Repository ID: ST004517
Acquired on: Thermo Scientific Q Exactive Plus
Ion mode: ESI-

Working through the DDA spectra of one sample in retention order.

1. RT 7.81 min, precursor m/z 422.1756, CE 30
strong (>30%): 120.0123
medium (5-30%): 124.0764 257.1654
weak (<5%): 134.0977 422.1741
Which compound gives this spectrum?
C20H28N3O5S-; most likely C20H29N3O5S as [M-H]-. No structure assigned. (p = 0.85).
Peak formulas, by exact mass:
- 422.1741 = C20H28N3O5S- (precursor)
- 257.1654 = C16H21N2O-
- 124.0764 = C7H10NO-
- 120.0123 = C3H6NO2S-

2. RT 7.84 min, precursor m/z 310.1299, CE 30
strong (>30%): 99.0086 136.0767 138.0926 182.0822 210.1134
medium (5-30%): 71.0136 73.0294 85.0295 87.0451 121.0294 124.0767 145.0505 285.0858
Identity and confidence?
C15H20NO6-; most likely C15H21NO6 as [M-H]-. No structure assigned. (p = 0.87).
Peak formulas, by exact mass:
- 210.1134 = C11H16NO3-
- 182.0822 = C9H12NO3-
- 145.0505 = C6H9O4-
- 138.0926 = C8H12NO-
- 136.0767 = C8H10NO-
- 124.0767 = C7H10NO-
- 121.0294 = C7H5O2-
- 99.0086 = C4H3O3-
- 87.0451 = C4H7O2-
- 85.0295 = C4H5O2-
- 73.0294 = C3H5O2-
- 71.0136 = C3H3O2-

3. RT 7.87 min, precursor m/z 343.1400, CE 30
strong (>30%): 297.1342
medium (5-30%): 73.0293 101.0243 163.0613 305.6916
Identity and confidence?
Composition C16H23O8-; not identified further. (p = 0.99).
Peak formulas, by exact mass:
- 297.1342 = C15H21O6- loss of CH2O2
- 163.0613 = C6H11O5-
- 101.0243 = C4H5O3-
- 73.0293 = C3H5O2-

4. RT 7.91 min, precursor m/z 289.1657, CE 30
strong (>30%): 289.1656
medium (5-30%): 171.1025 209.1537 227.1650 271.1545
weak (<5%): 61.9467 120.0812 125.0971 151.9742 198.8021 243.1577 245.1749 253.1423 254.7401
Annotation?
Composition C14H25O6-; not identified further. Likely class: Fatty Acyls. (p = 1.00).
Peak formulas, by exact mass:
- 289.1656 = C14H25O6- (precursor)
- 271.1545 = C14H23O5- loss of H2O
- 245.1749 = C13H25O4- loss of CO2
- 227.1650 = C13H23O3- loss of CH2O3
- 209.1537 = C13H21O2- loss of CH4O4
- 171.1025 = C9H15O3-
- 125.0971 = C8H13O-

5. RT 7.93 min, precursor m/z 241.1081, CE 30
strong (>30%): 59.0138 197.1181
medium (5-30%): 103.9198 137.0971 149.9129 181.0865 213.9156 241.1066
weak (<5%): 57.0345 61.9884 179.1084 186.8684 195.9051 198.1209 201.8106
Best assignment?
Composition C12H17O5-; not identified further. (p = 1.00).
Peak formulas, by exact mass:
- 241.1066 = C12H17O5- (precursor)
- 197.1181 = C11H17O3- loss of CO2
- 181.0865 = C10H13O3- loss of C2H4O2
- 137.0971 = C9H13O-
- 59.0138 = C2H3O2-
